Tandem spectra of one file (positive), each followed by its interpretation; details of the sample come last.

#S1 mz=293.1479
74.060 90 C3H8NO+
204.137 54 C13H18NO+
229.153 103
233.130 71
248.127 57 C14H18NO3+
251.102 48 C12H15N2O4+
261.122 204 C14H17N2O3+
275.100 46
275.138 119 C15H19N2O3+
293.150 999 C15H21N2O4+ (precursor)
Call: Ion formula C15H21N2O4+; adduct and structure open. (p = 0.99). Eluted at 3.5 min.

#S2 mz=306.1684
96.080 96 C6H10N+
205.085 26 C12H13O3+
228.137 44 C15H18NO+
256.132 80 C16H18NO2+
260.163 34 C16H22NO2+
274.110 13
274.142 198 C16H20NO3+
288.124 16
288.158 135 C17H22NO3+
306.168 999 C17H24NO4+ (precursor)
Call: C17H24NO4+; most likely C17H23NO4 as [M+H]+. No structure assigned. (p = 0.89). Eluted at 3.6 min.

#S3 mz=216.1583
104.070 570 C4H10NO2+
113.059 999 C6H9O2+
125.059 132
139.038 145
139.075 138 C8H11O2+
142.085 225 C7H12NO2+
153.090 200 C9H13O2+
181.085 248
184.096 162
199.096 258
Call: C11H22NO3+; most likely C11H21NO3 as [M+H]+. No structure assigned. (p = 0.94). Eluted at 3.6 min.

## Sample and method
Source given for the study: environmental samples
Method: laboratory 30
Material: algae extract 15% in marine DOM
Extract: PPL solid-phase extraction
Project: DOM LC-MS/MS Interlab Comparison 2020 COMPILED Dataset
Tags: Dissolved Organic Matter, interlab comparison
